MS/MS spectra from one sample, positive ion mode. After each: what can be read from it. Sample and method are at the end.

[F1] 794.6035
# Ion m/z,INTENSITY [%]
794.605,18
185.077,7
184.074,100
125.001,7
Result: Lipid: PC O-38:5 (C46H84NO7P, [M+H]+). Sum composition; the individual chains are not resolved. Retention 9.6 min.

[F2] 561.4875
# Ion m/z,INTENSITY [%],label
561.488,55,precursor
559.394,26,
263.237,100,C18H31O+
245.227,52,C18H29+
111.117,35,C8H15+
104.107,22,
97.101,45,C7H13+
95.086,26,C7H11+
83.085,43,C6H11+
81.070,25,C6H9+
Result: Ion formula C36H65O4+; adduct and structure open. Likely class: Fatty Acyls. (p = 1.00). Retention 10.0 min.

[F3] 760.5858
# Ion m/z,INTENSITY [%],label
760.585,19,precursor
185.077,6,
184.074,100,
124.999,7,C2H6O4P+
Result: Lipid: PC 34:1 (C42H82NO8P, [M+H]+). Only the total of carbons and double bonds is known. Retention 10.1 min.

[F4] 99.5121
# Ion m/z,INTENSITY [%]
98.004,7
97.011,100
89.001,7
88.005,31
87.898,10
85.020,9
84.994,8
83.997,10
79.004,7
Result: Unassigned. Retention 10.1 min.

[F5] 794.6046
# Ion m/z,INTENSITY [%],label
794.604,16,precursor
184.074,100,
124.999,5,C2H6O4P+
86.096,5,C5H12N+
Result: ether phosphatidylcholine; PC O-38:5; C46H84NO7P; [M+H]+. Retention 10.2 min.

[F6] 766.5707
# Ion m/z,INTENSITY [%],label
766.572,5,precursor
763.598,6,
762.586,10,
186.078,9,
185.077,14,
184.073,100,
125.000,8,C2H6O4P+
Result: ether phosphatidylcholine; PC O-36:5; C44H80NO7P; [M+H]+. Only the total of carbons and double bonds is known. Retention 10.4 min.

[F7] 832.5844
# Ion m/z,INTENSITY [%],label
832.586,32,precursor
830.555,4,
828.556,4,
185.076,7,
184.073,100,
146.980,4,
125.000,7,C2H6O4P+
86.096,5,C5H12N+
Result: C48H83NO8P+; most likely C48H82NO8P as [M+H]+. No structure assigned. Likely class: Glycerophospholipids. (p = 0.99). Retention 10.6 min.

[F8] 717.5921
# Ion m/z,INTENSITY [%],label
717.589,16,precursor
185.076,6,
184.074,100,
125.000,7,C2H6O4P+
Result: Fragments are those of a sphingomyelin. Mass fits SM 35:1;O2, C40H81N2O6P, as [M+H]+. Retention 10.6 min.

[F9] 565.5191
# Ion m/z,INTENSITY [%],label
563.428,14,
547.511,13,C36H67O3+ loss of H2O
529.497,16,C36H65O2+ loss of 2 H2O
284.268,12,
283.264,52,C18H35O2+
266.258,20,
265.253,100,C18H33O+
247.243,22,
149.132,11,C11H17+
135.116,12,C10H15+
Result: Ion formula C36H69O4+; adduct and structure open. Likely class: Fatty Acyls. (p = 1.00). Retention 10.7 min.

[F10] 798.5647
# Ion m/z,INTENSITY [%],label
781.557,11,
780.555,23,C44H79NO8P+ loss of H2O
185.076,7,
184.074,100,
125.000,5,C2H6O4P+
Result: [M+H]+ of PC 36:4;O, C44H80NO9P. (p = 0.94). Retention 10.9 min.

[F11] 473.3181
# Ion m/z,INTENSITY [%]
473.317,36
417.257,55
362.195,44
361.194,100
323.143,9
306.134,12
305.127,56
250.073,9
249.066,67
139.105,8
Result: No annotation. Retention 11.9 min.

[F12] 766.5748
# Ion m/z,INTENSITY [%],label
766.575,22,precursor
185.076,8,
184.073,100,
125.000,7,C2H6O4P+
Result: ether phosphatidylcholine; PC O-36:5; C44H80NO7P; [M+H]+. Sum composition; the individual chains are not resolved. Retention 12.0 min.

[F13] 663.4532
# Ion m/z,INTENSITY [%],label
663.456,76,precursor
607.396,41,
552.325,13,
551.329,33,C34H48O4P+
496.270,25,
495.264,100,C30H40O4P+
440.209,13,
439.203,45,C26H32O4P+
383.140,54,C22H24O4P+
327.077,47,C18H16O4P+
Result: C42H63O4P, seen as [M+H]+. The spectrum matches Tris(2,4-di-tert-butylphenyl)phosphate, CC(C)(C)c1ccc(OP(=O)(Oc2ccc(C(C)(C)C)cc2C(C)(C)C)Oc2ccc(C(C)(C)C)cc2C(C)(C)C)c(C(C)(C)C)c1 (MSI level 2). Belongs to Organic acids and derivatives / Organic phosphoric acids and derivatives. Retention 12.0 min.

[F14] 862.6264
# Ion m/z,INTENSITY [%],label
845.616,10,
844.615,20,C46H86NO12+ loss of H2O
522.514,7,
521.515,24,
520.510,53,C34H66NO2+
282.279,14,C18H36NO+
265.273,19,
264.269,100,C18H34N+
252.271,15,
184.073,30,
Result: Tentative: Hex2Cer 18:1;O2/16:0 (C46H87NO13, [M+H]+). Double-bond positions are not determined. (dihexosylceramide). Retention 12.1 min.

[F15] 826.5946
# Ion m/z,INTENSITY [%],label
824.578,5,
809.590,10,
808.587,22,C46H83NO8P+ loss of H2O
807.572,8,
806.573,14,
185.077,5,
184.073,100,
124.999,7,C2H6O4P+
Result: [M+H]+ of PC 38:4;O, C46H84NO9P. (p = 0.94). Retention 12.1 min.

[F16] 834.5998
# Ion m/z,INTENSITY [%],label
834.602,18,precursor
832.577,4,
185.077,5,
184.074,100,
125.000,6,C2H6O4P+
Result: [M+H]+ of PC 40:6, C48H84NO8P (rule-based lipid annotation). Retention 12.2 min.

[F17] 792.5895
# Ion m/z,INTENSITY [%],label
792.592,17,precursor
789.611,7,
788.609,19,
186.079,5,
185.076,15,
184.073,100,
125.000,6,C2H6O4P+
Result: Lipid: PC O-38:6 (C46H82NO7P, [M+H]+). Sum composition; the individual chains are not resolved. Retention 12.4 min.

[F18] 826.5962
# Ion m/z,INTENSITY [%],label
809.592,12,C46H84NO8P+•
808.588,22,C46H83NO8P+ loss of H2O
185.077,7,
184.074,100,
124.999,7,C2H6O4P+
Result: [M+H]+ of PC 38:4;O, C46H84NO9P. (p = 0.95). Retention 12.6 min.

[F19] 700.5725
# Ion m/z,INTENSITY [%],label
698.421,9,
697.416,16,
683.561,8,
682.560,14,C40H76NO7+ loss of H2O
520.506,13,
282.280,5,C18H36NO+
265.271,8,
264.270,31,C18H34N+
252.269,6,C17H34N+
184.074,100,
Result: HexCer 18:1;O2/16:0, C40H77NO8, [M+H]+; hexosylceramide by its class-specific fragments. Double-bond positions are not determined. Retention 12.7 min.

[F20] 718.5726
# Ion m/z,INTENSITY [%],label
718.576,12,precursor
716.566,12,
185.076,8,
184.074,100,
124.999,8,C2H6O4P+
Result: Lipid: PC O-32:1 (C40H80NO7P, [M+H]+). Only the total of carbons and double bonds is known. Retention 12.7 min.

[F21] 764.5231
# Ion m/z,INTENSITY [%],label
761.589,10,
760.586,9,
624.505,7,
623.505,13,C41H67O4+
185.076,9,
184.073,100,
125.000,7,C2H6O4P+
Result: Ion formula C43H75NO8P+; adduct and structure open. Likely class: Glycerophospholipids. (p = 0.99). Retention 12.9 min.

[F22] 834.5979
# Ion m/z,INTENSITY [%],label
834.602,14,precursor
832.581,12,
830.579,5,
184.073,100,
146.981,6,
125.000,9,C2H6O4P+
Result: [M+H]+ of PC 40:6, C48H84NO8P. (p = 0.95). Retention 13.1 min.

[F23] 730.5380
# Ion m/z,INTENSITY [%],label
730.538,21,precursor
185.076,5,
184.074,100,
124.999,5,C2H6O4P+
Result: Level 3: PC 32:2 | C40H76NO8P | [M+H]+. Only the total of carbons and double bonds is known. Retention 13.2 min.

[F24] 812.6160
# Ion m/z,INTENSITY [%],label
812.616,23,precursor
810.602,26,
185.077,5,
184.074,100,
125.000,6,C2H6O4P+
Result: phosphatidylcholine; PC 38:3; C46H86NO8P; [M+H]+. Retention 13.3 min.

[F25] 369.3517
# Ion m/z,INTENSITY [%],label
369.352,100,precursor
175.149,16,C13H19+
161.133,30,C12H17+
149.132,11,C11H17+
147.117,39,C11H15+
135.117,23,C10H15+
133.102,12,C10H13+
109.100,18,C8H13+
95.086,13,C7H11+
81.070,11,C6H9+
Result: Ion formula C27H45+; adduct and structure open. Likely class: Steroids and steroid derivatives. (p = 1.00). Retention 13.4 min.

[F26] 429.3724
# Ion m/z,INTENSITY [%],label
429.375,100,precursor
205.128,8,
201.132,6,
184.069,17,
178.092,6,
165.091,68,C10H13O2+
164.082,6,
163.114,11,
149.096,10,C10H13O+
109.102,6,C8H13+
Result: Ion formula C29H49O2+; adduct and structure open. (p = 0.97). Retention 13.6 min.

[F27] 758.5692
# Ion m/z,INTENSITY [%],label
758.570,15,precursor
185.078,6,
184.073,100,
125.000,5,C2H6O4P+
Result: Lipid: PC 34:2 (C42H80NO8P, [M+H]+). Sum composition; the individual chains are not resolved. Retention 13.6 min.

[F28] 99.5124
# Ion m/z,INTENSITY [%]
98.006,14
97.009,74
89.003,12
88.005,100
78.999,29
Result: No confident match or formula. Retention 13.8 min.

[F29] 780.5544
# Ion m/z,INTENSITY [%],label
780.555,19,precursor
185.077,6,
184.074,100,
125.000,7,C2H6O4P+
Result: C44H79NO8P+; most likely C44H78NO8P as [M+H]+. No structure assigned. Likely class: Glycerophospholipids. (p = 1.00). Retention 13.8 min.

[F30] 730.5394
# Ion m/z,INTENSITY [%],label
730.538,23,precursor
728.564,6,
392.292,5,C20H43NO4P+
337.271,13,
185.078,7,
184.073,100,
125.000,6,C2H6O4P+
Result: PC 32:2, C40H76NO8P, [M+H]+; phosphatidylcholine by its class-specific fragments. Sum composition; the individual chains are not resolved. Retention 13.9 min.

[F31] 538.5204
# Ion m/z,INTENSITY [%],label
521.513,26,
520.510,71,C34H66NO2+ loss of H2O
502.494,10,
283.285,13,
282.280,33,C18H36NO+
281.294,7,
265.271,25,
264.269,100,C18H34N+
253.269,7,
236.239,20,
Result: ceramide; Cer 18:1;O2/16:0; C34H67NO3; [M+H]+. Double-bond positions are not determined. Retention 13.9 min.

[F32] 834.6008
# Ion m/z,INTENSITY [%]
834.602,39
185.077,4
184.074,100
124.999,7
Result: Level 3: PC 40:6 | C48H84NO8P | [M+H]+. Sum composition; the individual chains are not resolved. Retention 14.0 min.

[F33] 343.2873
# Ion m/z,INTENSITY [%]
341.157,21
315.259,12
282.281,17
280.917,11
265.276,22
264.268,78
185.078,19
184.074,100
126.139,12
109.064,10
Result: No annotation. Retention 14.0 min.

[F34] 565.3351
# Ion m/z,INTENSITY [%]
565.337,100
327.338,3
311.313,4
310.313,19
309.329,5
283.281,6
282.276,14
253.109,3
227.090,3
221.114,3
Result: Unassigned. Retention 14.2 min.

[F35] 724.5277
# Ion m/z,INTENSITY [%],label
724.530,29,precursor
584.512,11,
583.507,20,C39H67O3+
542.491,17,
364.261,46,C18H39NO4P+
362.280,26,
361.275,100,C23H37O3+
337.275,15,C21H37O3+
184.073,30,
93.071,10,C7H9+
Result: Ion formula C41H75NO7P+; adduct and structure open. Likely class: Glycerophospholipids. (p = 0.99). Retention 14.2 min.

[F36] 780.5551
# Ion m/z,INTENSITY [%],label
780.556,18,precursor
778.537,7,
185.077,5,
184.074,100,
125.000,5,C2H6O4P+
Result: C44H79NO8P+; most likely C44H78NO8P as [M+H]+. No structure assigned. Likely class: Glycerophospholipids. (p = 0.98). Retention 14.3 min.

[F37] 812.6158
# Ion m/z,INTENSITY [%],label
812.618,20,precursor
810.602,18,
185.076,5,
184.074,100,
125.000,5,C2H6O4P+
Result: Lipid: PC 38:3 (C46H86NO8P, [M+H]+). Only the total of carbons and double bonds is known. Retention 14.4 min.

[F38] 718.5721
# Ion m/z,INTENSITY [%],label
718.583,17,precursor
716.520,6,
576.506,9,
576.381,6,
575.503,22,C37H67O4+
361.275,12,C23H37O3+
185.074,7,
184.073,100,
175.151,8,
125.000,11,C2H6O4P+
Result: Level 3: PC O-32:1 | C40H80NO7P | [M+H]+. Sum composition; the individual chains are not resolved. Retention 14.4 min.

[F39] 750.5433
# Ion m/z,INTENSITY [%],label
750.544,19,precursor
610.525,11,
609.525,16,C41H69O3+
391.281,8,
390.278,29,
387.291,9,C25H39O3+
362.276,16,
361.275,44,C23H37O3+
184.073,100,
86.097,9,C5H12N+
Result: Ion formula C43H77NO7P+; adduct and structure open. Likely class: Glycerophospholipids. (p = 1.00). Retention 14.5 min.

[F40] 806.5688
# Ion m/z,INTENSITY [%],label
806.569,12,precursor
185.077,4,
184.074,100,
125.000,6,C2H6O4P+
86.097,5,C5H12N+
Result: [M+H]+ of PC 38:6, C46H80NO8P. (p = 0.96). Retention 14.5 min.

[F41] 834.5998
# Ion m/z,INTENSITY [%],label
834.599,37,precursor
832.584,17,
185.078,8,
184.073,100,
146.982,19,
125.001,5,C2H6O4P+
86.096,5,C5H12N+
Result: [M+H]+ of PC 40:6, C48H84NO8P. (p = 0.95). Retention 14.6 min.

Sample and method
Source: Homo sapiens
Acquired on: maXis 4G
Preparation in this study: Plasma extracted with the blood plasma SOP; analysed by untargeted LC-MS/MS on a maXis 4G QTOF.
Material: blood plasma
Clinical group: healthy
Dataset: Nobel twin study blood plasma
Tags: blood, serum, twins, NAFLD, Cirrhosis
